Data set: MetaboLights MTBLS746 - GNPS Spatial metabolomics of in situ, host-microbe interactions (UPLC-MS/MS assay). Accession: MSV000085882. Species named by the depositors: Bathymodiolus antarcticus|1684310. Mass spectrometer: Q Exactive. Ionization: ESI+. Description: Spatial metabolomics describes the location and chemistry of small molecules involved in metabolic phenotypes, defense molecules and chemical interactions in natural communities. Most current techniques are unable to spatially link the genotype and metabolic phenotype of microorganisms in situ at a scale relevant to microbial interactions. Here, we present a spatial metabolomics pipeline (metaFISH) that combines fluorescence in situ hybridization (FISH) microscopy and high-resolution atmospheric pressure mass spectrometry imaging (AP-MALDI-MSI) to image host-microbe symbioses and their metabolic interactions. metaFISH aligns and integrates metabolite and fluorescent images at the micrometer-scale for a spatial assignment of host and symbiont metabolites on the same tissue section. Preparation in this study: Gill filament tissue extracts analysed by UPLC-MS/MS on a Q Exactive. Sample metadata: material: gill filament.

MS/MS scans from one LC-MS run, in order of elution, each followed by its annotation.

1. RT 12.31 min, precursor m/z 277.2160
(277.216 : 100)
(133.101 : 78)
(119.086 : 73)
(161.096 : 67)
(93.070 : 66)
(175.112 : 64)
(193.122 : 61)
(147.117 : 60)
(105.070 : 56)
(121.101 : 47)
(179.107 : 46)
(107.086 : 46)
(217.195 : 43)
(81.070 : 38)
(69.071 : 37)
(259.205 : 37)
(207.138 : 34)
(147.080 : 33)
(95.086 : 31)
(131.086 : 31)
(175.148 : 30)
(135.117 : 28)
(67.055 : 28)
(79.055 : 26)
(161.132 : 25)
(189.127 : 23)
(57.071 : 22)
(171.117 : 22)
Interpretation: The ion is C18H29O2+.
Peaks: 277.216 = C18H29O2+ precursor; 259.205 = C18H27O+ (H2O lost); 217.195 = C16H25+ (C2H4O2 lost); 207.138 = C13H19O2+ (C5H10 lost); 193.122 = C12H17O2+ (C6H12 lost); 189.127 = C13H17O+ (C5H12O lost); 179.107 = C11H15O2+ (C7H14 lost); 175.148 = C13H19+; 175.112 = C12H15O+; 161.132 = C12H17+; 161.096 = C11H13O+; 147.117 = C11H15+; 147.080 = C10H11O+; 135.117 = C10H15+; 133.101 = C10H13+; 131.086 = C10H11+; 119.086 = C9H11+; 107.086 = C8H11+; 105.070 = C8H9+; 95.086 = C7H11+; 93.070 = C7H9+; 81.070 = C6H9+; 79.055 = C6H7+; 69.071 = C5H9+; 67.055 = C5H7+; 57.071 = C4H9+

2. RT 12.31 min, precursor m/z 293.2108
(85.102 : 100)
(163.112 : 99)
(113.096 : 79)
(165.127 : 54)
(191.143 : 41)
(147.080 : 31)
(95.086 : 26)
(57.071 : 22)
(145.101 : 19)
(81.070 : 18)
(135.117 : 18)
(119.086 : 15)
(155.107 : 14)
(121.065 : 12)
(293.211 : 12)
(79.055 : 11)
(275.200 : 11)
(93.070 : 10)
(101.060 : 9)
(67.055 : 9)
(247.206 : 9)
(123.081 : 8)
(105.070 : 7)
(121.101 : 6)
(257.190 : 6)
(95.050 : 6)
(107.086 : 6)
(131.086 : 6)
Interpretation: The ion is C18H29O3+.
Peaks: 293.211 = C18H29O3+ precursor; 275.200 = C18H27O2+ (H2O lost); 257.190 = C18H25O+ (2 H2O lost); 247.206 = C17H27O+ (CH2O2 lost); 191.143 = C13H19O+; 165.127 = C11H17O+; 163.112 = C11H15O+; 155.107 = C9H15O2+; 147.080 = C10H11O+; 145.101 = C11H13+; 135.117 = C10H15+; 131.086 = C10H11+; 123.081 = C8H11O+; 121.065 = C8H9O+; 119.086 = C9H11+; 113.096 = C7H13O+; 107.086 = C8H11+; 105.070 = C8H9+; 101.060 = C5H9O2+; 95.086 = C7H11+; 95.050 = C6H7O+; 93.070 = C7H9+; 85.102 = C6H13+; 81.070 = C6H9+; 79.055 = C6H7+; 67.055 = C5H7+; 57.071 = C4H9+

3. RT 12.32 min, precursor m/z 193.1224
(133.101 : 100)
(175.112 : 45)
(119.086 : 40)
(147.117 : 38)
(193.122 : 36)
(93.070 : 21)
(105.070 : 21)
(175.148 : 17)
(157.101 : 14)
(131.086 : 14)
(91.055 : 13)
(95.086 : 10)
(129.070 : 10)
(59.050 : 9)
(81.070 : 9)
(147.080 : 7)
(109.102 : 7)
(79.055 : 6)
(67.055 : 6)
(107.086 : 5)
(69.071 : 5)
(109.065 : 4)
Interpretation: The ion is C12H17O2+. Co-elutes with 1, which gives this ion as a fragment: possibly formed in the source.
Peaks: 193.122 = C12H17O2+ precursor; 175.112 = C12H15O+ (H2O lost); 157.101 = C12H13+ (2 H2O lost); 147.117 = C11H15+ (CH2O2 lost); 147.080 = C10H11O+ (C2H6O lost); 133.101 = C10H13+ (C2H4O2 lost); 131.086 = C10H11+ (C2H6O2 lost); 129.070 = C10H9+ (C2H8O2 lost); 119.086 = C9H11+ (C3H6O2 lost); 109.102 = C8H13+ (C4H4O2 lost); 109.065 = C7H9O+ (C5H8O lost); 107.086 = C8H11+ (C4H6O2 lost); 105.070 = C8H9+ (C4H8O2 lost); 95.086 = C7H11+ (C5H6O2 lost); 93.070 = C7H9+; 91.055 = C7H7+; 81.070 = C6H9+; 79.055 = C6H7+; 69.071 = C5H9+; 67.055 = C5H7+; 59.050 = C3H7O+

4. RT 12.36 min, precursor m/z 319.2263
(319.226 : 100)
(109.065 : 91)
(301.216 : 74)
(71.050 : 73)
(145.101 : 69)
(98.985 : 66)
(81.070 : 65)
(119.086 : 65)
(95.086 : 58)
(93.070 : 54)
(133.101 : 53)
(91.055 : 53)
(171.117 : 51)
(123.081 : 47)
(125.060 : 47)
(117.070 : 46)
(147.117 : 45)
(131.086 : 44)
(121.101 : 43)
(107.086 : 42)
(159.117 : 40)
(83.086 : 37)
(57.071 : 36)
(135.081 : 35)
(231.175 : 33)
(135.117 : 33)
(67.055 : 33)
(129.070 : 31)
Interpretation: The ion is C20H31O3+.
Peaks: 319.226 = C20H31O3+ precursor; 231.175 = C16H23O+ (C4H8O2 lost); 171.117 = C13H15+; 159.117 = C12H15+; 147.117 = C11H15+; 145.101 = C11H13+; 135.117 = C10H15+; 135.081 = C9H11O+; 133.101 = C10H13+; 131.086 = C10H11+; 129.070 = C10H9+; 125.060 = C7H9O2+; 123.081 = C8H11O+; 119.086 = C9H11+; 117.070 = C9H9+; 109.065 = C7H9O+; 107.086 = C8H11+; 95.086 = C7H11+; 93.070 = C7H9+; 91.055 = C7H7+; 83.086 = C6H11+; 81.070 = C6H9+; 71.050 = C4H7O+; 67.055 = C5H7+; 57.071 = C4H9+

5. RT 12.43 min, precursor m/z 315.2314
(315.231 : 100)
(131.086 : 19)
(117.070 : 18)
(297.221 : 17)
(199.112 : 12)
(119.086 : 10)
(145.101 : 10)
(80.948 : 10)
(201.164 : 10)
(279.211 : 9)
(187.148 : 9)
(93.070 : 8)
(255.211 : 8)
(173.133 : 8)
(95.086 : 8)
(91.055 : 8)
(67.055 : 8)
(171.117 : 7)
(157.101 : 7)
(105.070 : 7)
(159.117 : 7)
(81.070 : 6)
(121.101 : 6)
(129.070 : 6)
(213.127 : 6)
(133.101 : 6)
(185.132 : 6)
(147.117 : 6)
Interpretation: The ion is C21H31O2+.
Peaks: 315.231 = C21H31O2+ precursor; 297.221 = C21H29O+ (H2O lost); 279.211 = C21H27+ (2 H2O lost); 255.211 = C19H27+ (C2H4O2 lost); 213.127 = C15H17O+; 201.164 = C15H21+; 199.112 = C14H15O+; 187.148 = C14H19+; 185.132 = C14H17+; 173.133 = C13H17+; 171.117 = C13H15+; 159.117 = C12H15+; 157.101 = C12H13+; 147.117 = C11H15+; 145.101 = C11H13+; 133.101 = C10H13+; 131.086 = C10H11+; 129.070 = C10H9+; 119.086 = C9H11+; 117.070 = C9H9+; 105.070 = C8H9+; 95.086 = C7H11+; 93.070 = C7H9+; 91.055 = C7H7+; 81.070 = C6H9+; 67.055 = C5H7+

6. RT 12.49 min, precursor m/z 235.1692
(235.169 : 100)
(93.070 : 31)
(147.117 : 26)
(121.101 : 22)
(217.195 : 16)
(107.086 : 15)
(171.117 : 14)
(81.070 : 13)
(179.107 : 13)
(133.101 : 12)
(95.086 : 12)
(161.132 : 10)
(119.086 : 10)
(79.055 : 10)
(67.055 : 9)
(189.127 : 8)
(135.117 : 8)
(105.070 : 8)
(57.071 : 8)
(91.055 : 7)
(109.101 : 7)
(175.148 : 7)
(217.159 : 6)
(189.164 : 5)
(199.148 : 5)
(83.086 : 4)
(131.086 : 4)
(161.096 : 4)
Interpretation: The ion is C15H23O2+.
Peaks: 235.169 = C15H23O2+ precursor; 217.159 = C15H21O+ (H2O lost); 199.148 = C15H19+ (2 H2O lost); 189.164 = C14H21+ (CH2O2 lost); 189.127 = C13H17O+ (C2H6O lost); 179.107 = C11H15O2+ (C4H8 lost); 175.148 = C13H19+ (C2H4O2 lost); 171.117 = C13H15+ (C2H8O2 lost); 161.132 = C12H17+ (C3H6O2 lost); 161.096 = C11H13O+ (C4H10O lost); 147.117 = C11H15+ (C4H8O2 lost); 135.117 = C10H15+; 133.101 = C10H13+; 131.086 = C10H11+; 119.086 = C9H11+; 109.101 = C8H13+; 107.086 = C8H11+; 105.070 = C8H9+; 95.086 = C7H11+; 93.070 = C7H9+; 91.055 = C7H7+; 83.086 = C6H11+; 81.070 = C6H9+; 79.055 = C6H7+; 67.055 = C5H7+; 57.071 = C4H9+

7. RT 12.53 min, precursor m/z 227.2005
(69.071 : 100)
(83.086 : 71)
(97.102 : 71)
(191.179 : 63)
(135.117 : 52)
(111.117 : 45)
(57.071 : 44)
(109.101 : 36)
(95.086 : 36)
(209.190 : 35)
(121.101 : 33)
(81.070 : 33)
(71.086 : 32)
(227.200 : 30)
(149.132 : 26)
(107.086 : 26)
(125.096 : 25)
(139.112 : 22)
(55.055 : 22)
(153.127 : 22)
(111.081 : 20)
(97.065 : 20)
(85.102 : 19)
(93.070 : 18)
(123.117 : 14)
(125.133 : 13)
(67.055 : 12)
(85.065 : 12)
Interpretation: The ion is C14H27O2+.
Peaks: 227.200 = C14H27O2+ precursor; 209.190 = C14H25O+ (H2O lost); 191.179 = C14H23+ (2 H2O lost); 153.127 = C10H17O+ (C4H10O lost); 149.132 = C11H17+ (C3H10O2 lost); 139.112 = C9H15O+ (C5H12O lost); 125.133 = C9H17+; 125.096 = C8H13O+; 123.117 = C9H15+; 111.117 = C8H15+; 111.081 = C7H11O+; 109.101 = C8H13+; 107.086 = C8H11+; 97.102 = C7H13+; 97.065 = C6H9O+; 95.086 = C7H11+; 93.070 = C7H9+; 85.102 = C6H13+; 85.065 = C5H9O+; 83.086 = C6H11+; 81.070 = C6H9+; 71.086 = C5H11+; 69.071 = C5H9+; 67.055 = C5H7+; 57.071 = C4H9+; 55.055 = C4H7+

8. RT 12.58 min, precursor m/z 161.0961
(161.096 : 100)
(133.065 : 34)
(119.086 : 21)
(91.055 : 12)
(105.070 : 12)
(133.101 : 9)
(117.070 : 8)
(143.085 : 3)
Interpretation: The ion is C11H13O+.
Peaks: 161.096 = C11H13O+ precursor; 143.085 = C11H11+ (H2O lost); 133.101 = C10H13+ (CO lost); 133.065 = C9H9O+ (C2H4 lost); 119.086 = C9H11+ (C2H2O lost); 117.070 = C9H9+ (C2H4O lost); 105.070 = C8H9+ (C3H4O lost); 91.055 = C7H7+ (C4H6O lost)

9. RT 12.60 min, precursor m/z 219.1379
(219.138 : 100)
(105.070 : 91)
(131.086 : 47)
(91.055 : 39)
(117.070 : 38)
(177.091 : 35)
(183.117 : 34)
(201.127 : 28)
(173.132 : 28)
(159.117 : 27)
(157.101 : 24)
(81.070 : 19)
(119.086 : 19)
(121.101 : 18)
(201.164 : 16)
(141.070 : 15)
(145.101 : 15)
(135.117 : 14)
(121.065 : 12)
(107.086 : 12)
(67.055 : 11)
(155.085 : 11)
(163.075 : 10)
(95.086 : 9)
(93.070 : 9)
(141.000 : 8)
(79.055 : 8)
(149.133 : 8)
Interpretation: The ion is C14H19O2+.
Peaks: 219.138 = C14H19O2+ precursor; 201.127 = C14H17O+ (H2O lost); 183.117 = C14H15+ (2 H2O lost); 177.091 = C11H13O2+ (C3H6 lost); 173.132 = C13H17+ (CH2O2 lost); 163.075 = C10H11O2+ (C4H8 lost); 159.117 = C12H15+ (C2H4O2 lost); 157.101 = C12H13+ (C2H6O2 lost); 155.085 = C12H11+ (C2H8O2 lost); 149.133 = C11H17+ (C3H2O2 lost); 145.101 = C11H13+ (C3H6O2 lost); 141.070 = C11H9+ (C3H10O2 lost); 135.117 = C10H15+ (C4H4O2 lost); 131.086 = C10H11+ (C4H8O2 lost); 121.065 = C8H9O+ (C6H10O lost); 119.086 = C9H11+; 117.070 = C9H9+; 107.086 = C8H11+; 105.070 = C8H9+; 95.086 = C7H11+; 93.070 = C7H9+; 91.055 = C7H7+; 81.070 = C6H9+; 79.055 = C6H7+; 67.055 = C5H7+

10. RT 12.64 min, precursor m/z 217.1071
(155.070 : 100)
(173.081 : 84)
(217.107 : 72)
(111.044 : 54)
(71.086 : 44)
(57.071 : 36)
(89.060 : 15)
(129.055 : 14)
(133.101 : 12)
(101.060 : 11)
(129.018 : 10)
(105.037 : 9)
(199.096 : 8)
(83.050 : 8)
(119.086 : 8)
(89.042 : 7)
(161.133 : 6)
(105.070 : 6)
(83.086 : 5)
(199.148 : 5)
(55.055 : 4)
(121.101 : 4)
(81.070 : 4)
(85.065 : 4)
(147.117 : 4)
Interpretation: Best ion formula, uncertain: C10H17O5+.
Peaks: 217.107 = C10H17O5+ precursor; 199.096 = C10H15O4+ (H2O lost); 173.081 = C8H13O4+ (C2H4O lost); 155.070 = C8H11O3+ (C2H6O2 lost); 129.055 = C6H9O3+ (C4H8O2 lost); 129.018 = C5H5O4+ (C5H12O lost); 119.086 = C9H11+ (CH6O5 lost); 111.044 = C6H7O2+; 105.070 = C8H9+; 101.060 = C5H9O2+; 89.060 = C4H9O2+; 85.065 = C5H9O+; 83.086 = C6H11+; 83.050 = C5H7O+; 81.070 = C6H9+; 71.086 = C5H11+; 57.071 = C4H9+; 55.055 = C4H7+

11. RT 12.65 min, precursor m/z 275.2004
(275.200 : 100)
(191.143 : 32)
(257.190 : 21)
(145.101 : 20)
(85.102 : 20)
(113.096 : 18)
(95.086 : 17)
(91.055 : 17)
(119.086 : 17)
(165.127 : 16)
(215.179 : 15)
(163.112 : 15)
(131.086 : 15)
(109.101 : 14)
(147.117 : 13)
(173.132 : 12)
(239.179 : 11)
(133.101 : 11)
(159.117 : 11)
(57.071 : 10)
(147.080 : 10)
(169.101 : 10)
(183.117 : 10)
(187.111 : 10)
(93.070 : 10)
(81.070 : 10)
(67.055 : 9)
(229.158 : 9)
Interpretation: The ion is C18H27O2+.
Peaks: 275.200 = C18H27O2+ precursor; 257.190 = C18H25O+ (H2O lost); 239.179 = C18H23+ (2 H2O lost); 215.179 = C16H23+ (C2H4O2 lost); 191.143 = C13H19O+ (C5H8O lost); 187.111 = C13H15O+ (C5H12O lost); 173.132 = C13H17+; 165.127 = C11H17O+; 163.112 = C11H15O+; 159.117 = C12H15+; 147.117 = C11H15+; 147.080 = C10H11O+; 145.101 = C11H13+; 133.101 = C10H13+; 131.086 = C10H11+; 119.086 = C9H11+; 113.096 = C7H13O+; 109.101 = C8H13+; 95.086 = C7H11+; 93.070 = C7H9+; 91.055 = C7H7+; 85.102 = C6H13+; 81.070 = C6H9+; 67.055 = C5H7+; 57.071 = C4H9+

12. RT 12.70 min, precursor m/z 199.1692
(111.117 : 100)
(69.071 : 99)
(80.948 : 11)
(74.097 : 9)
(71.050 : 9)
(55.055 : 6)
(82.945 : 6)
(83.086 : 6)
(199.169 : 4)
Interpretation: The ion is C12H23O2+.
Possible structures for C12H24O3 [M+H-H2O]+ (probability): CC(C)C(=O)OCC(C)(C)C(O)C(C)C: 0.16; other: 0.84
Peaks: 199.169 = C12H23O2+ precursor; 111.117 = C8H15+ (C4H8O2 lost); 83.086 = C6H11+; 71.050 = C4H7O+; 69.071 = C5H9+; 55.055 = C4H7+

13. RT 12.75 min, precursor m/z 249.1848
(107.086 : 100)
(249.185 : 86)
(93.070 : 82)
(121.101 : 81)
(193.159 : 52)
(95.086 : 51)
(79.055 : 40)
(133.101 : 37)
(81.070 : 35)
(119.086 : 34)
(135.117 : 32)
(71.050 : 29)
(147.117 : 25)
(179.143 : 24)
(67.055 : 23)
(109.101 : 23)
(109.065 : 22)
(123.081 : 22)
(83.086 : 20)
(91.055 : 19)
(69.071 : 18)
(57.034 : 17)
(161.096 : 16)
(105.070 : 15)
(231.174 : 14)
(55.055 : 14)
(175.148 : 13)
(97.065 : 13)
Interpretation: The ion is C16H25O2+.
Peaks: 249.185 = C16H25O2+ precursor; 231.174 = C16H23O+ (H2O lost); 193.159 = C13H21O+ (C3H4O lost); 179.143 = C12H19O+ (C4H6O lost); 175.148 = C13H19+ (C3H6O2 lost); 161.096 = C11H13O+ (C5H12O lost); 147.117 = C11H15+; 135.117 = C10H15+; 133.101 = C10H13+; 123.081 = C8H11O+; 119.086 = C9H11+; 109.101 = C8H13+; 109.065 = C7H9O+; 107.086 = C8H11+; 105.070 = C8H9+; 97.065 = C6H9O+; 95.086 = C7H11+; 93.070 = C7H9+; 91.055 = C7H7+; 83.086 = C6H11+; 81.070 = C6H9+; 79.055 = C6H7+; 71.050 = C4H7O+; 69.071 = C5H9+; 67.055 = C5H7+; 57.034 = C3H5O+; 55.055 = C4H7+

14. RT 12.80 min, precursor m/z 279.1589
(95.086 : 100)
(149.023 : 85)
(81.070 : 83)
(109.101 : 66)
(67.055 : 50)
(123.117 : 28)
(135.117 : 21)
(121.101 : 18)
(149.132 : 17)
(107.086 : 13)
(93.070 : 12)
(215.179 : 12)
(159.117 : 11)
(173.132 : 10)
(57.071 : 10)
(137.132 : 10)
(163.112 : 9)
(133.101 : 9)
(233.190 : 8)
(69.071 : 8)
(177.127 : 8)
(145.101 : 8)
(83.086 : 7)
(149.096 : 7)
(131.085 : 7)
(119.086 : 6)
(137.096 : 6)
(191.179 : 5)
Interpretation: C16H23O4+; most likely C16H22O4 as [M+H]+. No structure assigned.
Peaks: 191.179 = C14H23+ (C2O4 lost); 177.127 = C12H17O+; 173.132 = C13H17+; 163.112 = C11H15O+; 159.117 = C12H15+; 149.132 = C11H17+; 149.096 = C10H13O+; 149.023 = C8H5O3+; 145.101 = C11H13+; 137.132 = C10H17+; 137.096 = C9H13O+; 135.117 = C10H15+; 133.101 = C10H13+; 131.085 = C10H11+; 123.117 = C9H15+; 119.086 = C9H11+; 109.101 = C8H13+; 107.086 = C8H11+; 95.086 = C7H11+; 93.070 = C7H9+; 83.086 = C6H11+; 81.070 = C6H9+; 69.071 = C5H9+; 67.055 = C5H7+; 57.071 = C4H9+

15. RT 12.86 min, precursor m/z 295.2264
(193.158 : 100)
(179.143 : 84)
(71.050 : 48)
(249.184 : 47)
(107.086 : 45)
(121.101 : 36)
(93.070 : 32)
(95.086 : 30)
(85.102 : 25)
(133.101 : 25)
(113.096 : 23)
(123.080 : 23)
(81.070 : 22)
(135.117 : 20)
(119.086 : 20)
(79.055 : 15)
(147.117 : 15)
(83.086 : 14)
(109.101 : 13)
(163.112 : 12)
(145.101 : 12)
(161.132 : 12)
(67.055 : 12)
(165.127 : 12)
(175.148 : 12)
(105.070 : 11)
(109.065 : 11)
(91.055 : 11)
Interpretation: The ion is C18H31O3+.
Peaks: 193.158 = C13H21O+; 179.143 = C12H19O+; 175.148 = C13H19+; 165.127 = C11H17O+; 163.112 = C11H15O+; 161.132 = C12H17+; 147.117 = C11H15+; 145.101 = C11H13+; 135.117 = C10H15+; 133.101 = C10H13+; 123.080 = C8H11O+; 119.086 = C9H11+; 113.096 = C7H13O+; 109.101 = C8H13+; 109.065 = C7H9O+; 107.086 = C8H11+; 105.070 = C8H9+; 95.086 = C7H11+; 93.070 = C7H9+; 91.055 = C7H7+; 85.102 = C6H13+; 83.086 = C6H11+; 81.070 = C6H9+; 79.055 = C6H7+; 71.050 = C4H7O+; 67.055 = C5H7+

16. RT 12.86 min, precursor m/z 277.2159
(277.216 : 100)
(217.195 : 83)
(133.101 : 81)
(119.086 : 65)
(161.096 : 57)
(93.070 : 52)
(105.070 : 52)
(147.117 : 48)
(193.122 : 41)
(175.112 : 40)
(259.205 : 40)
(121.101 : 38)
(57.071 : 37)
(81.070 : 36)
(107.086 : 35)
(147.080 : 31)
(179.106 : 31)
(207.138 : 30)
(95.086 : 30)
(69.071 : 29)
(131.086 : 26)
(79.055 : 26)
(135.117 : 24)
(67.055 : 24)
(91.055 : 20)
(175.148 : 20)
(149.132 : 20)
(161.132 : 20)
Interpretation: The ion is C18H29O2+.
Peaks: 277.216 = C18H29O2+ precursor; 217.195 = C16H25+ (C2H4O2 lost); 207.138 = C13H19O2+ (C5H10 lost); 193.122 = C12H17O2+ (C6H12 lost); 179.106 = C11H15O2+ (C7H14 lost); 175.148 = C13H19+; 175.112 = C12H15O+; 161.132 = C12H17+; 161.096 = C11H13O+; 149.132 = C11H17+; 147.117 = C11H15+; 147.080 = C10H11O+; 135.117 = C10H15+; 133.101 = C10H13+; 131.086 = C10H11+; 119.086 = C9H11+; 107.086 = C8H11+; 105.070 = C8H9+; 95.086 = C7H11+; 93.070 = C7H9+; 91.055 = C7H7+; 81.070 = C6H9+; 79.055 = C6H7+; 69.071 = C5H9+; 67.055 = C5H7+; 57.071 = C4H9+

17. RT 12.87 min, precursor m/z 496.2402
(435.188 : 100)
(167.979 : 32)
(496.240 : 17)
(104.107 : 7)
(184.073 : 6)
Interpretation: Unassigned.

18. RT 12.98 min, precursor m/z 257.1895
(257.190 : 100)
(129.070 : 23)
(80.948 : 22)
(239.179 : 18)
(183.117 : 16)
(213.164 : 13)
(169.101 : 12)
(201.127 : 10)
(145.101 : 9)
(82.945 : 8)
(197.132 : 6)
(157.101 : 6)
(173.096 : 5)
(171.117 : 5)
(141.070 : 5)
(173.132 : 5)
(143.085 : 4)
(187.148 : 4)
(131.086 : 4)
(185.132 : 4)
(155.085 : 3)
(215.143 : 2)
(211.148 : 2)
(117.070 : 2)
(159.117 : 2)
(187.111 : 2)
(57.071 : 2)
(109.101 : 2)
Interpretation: The ion is C18H25O+.
Peaks: 257.190 = C18H25O+ precursor; 215.143 = C15H19O+ (C3H6 lost); 213.164 = C16H21+ (C2H4O lost); 211.148 = C16H19+ (C2H6O lost); 201.127 = C14H17O+ (C4H8 lost); 197.132 = C15H17+ (C3H8O lost); 187.148 = C14H19+ (C4H6O lost); 187.111 = C13H15O+ (C5H10 lost); 185.132 = C14H17+ (C4H8O lost); 183.117 = C14H15+ (C4H10O lost); 173.132 = C13H17+ (C5H8O lost); 173.096 = C12H13O+ (C6H12 lost); 171.117 = C13H15+ (C5H10O lost); 169.101 = C13H13+ (C5H12O lost); 159.117 = C12H15+ (C6H10O lost); 157.101 = C12H13+; 155.085 = C12H11+; 145.101 = C11H13+; 143.085 = C11H11+; 141.070 = C11H9+; 131.086 = C10H11+; 129.070 = C10H9+; 117.070 = C9H9+; 109.101 = C8H13+; 57.071 = C4H9+

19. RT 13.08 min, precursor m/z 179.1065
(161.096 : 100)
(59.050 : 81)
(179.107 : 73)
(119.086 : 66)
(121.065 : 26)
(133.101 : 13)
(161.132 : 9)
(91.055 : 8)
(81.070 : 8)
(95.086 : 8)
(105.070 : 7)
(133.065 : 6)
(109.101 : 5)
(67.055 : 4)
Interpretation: The ion is C11H15O2+. Class: Organooxygen compounds.
Peaks: 179.107 = C11H15O2+ precursor; 161.096 = C11H13O+ (H2O lost); 133.101 = C10H13+ (CH2O2 lost); 133.065 = C9H9O+ (C2H6O lost); 121.065 = C8H9O+ (C3H6O lost); 119.086 = C9H11+ (C2H4O2 lost); 109.101 = C8H13+ (C3H2O2 lost); 105.070 = C8H9+ (C3H6O2 lost); 95.086 = C7H11+ (C4H4O2 lost); 91.055 = C7H7+ (C4H8O2 lost); 81.070 = C6H9+ (C5H6O2 lost); 67.055 = C5H7+; 59.050 = C3H7O+

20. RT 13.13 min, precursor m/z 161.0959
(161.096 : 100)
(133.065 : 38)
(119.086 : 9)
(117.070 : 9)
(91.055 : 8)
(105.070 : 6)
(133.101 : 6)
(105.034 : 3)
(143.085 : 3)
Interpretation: The ion is C11H13O+. May be an in-source fragment of 19.
Peaks: 161.096 = C11H13O+ precursor; 143.085 = C11H11+ (H2O lost); 133.101 = C10H13+ (CO lost); 133.065 = C9H9O+ (C2H4 lost); 119.086 = C9H11+ (C2H2O lost); 117.070 = C9H9+ (C2H4O lost); 105.070 = C8H9+ (C3H4O lost); 105.034 = C7H5O+ (C4H8 lost); 91.055 = C7H7+ (C4H6O lost)

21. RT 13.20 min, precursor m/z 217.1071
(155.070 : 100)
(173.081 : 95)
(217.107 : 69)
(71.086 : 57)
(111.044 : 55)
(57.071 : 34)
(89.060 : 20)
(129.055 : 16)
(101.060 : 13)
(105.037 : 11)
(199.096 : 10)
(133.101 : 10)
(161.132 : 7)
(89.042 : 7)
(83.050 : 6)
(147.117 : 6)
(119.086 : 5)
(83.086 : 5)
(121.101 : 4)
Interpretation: Best ion formula, uncertain: C10H17O5+.
Peaks: 217.107 = C10H17O5+ precursor; 199.096 = C10H15O4+ (H2O lost); 173.081 = C8H13O4+ (C2H4O lost); 155.070 = C8H11O3+ (C2H6O2 lost); 129.055 = C6H9O3+ (C4H8O2 lost); 119.086 = C9H11+ (CH6O5 lost); 111.044 = C6H7O2+; 101.060 = C5H9O2+; 89.060 = C4H9O2+; 83.086 = C6H11+; 83.050 = C5H7O+; 71.086 = C5H11+; 57.071 = C4H9+

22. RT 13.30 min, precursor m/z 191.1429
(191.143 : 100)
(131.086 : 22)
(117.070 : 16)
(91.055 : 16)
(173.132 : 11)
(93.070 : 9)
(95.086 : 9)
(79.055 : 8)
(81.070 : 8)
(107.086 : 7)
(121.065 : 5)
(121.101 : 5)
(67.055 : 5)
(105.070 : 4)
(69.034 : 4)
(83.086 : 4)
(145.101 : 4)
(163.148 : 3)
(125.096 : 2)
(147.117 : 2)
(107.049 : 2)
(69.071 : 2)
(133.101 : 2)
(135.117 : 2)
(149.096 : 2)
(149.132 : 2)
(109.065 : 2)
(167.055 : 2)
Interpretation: The ion is C13H19O+.
Peaks: 191.143 = C13H19O+ precursor; 173.132 = C13H17+ (H2O lost); 163.148 = C12H19+ (CO lost); 149.132 = C11H17+ (C2H2O lost); 149.096 = C10H13O+ (C3H6 lost); 147.117 = C11H15+ (C2H4O lost); 145.101 = C11H13+ (C2H6O lost); 135.117 = C10H15+ (C3H4O lost); 133.101 = C10H13+ (C3H6O lost); 131.086 = C10H11+ (C3H8O lost); 125.096 = C8H13O+ (C5H6 lost); 121.065 = C8H9O+ (C5H10 lost); 117.070 = C9H9+ (C4H10O lost); 109.065 = C7H9O+ (C6H10 lost); 107.086 = C8H11+ (C5H8O lost); 107.049 = C7H7O+ (C6H12 lost); 105.070 = C8H9+ (C5H10O lost); 95.086 = C7H11+ (C6H8O lost); 93.070 = C7H9+ (C6H10O lost); 91.055 = C7H7+; 83.086 = C6H11+; 81.070 = C6H9+; 79.055 = C6H7+; 69.071 = C5H9+; 69.034 = C4H5O+; 67.055 = C5H7+
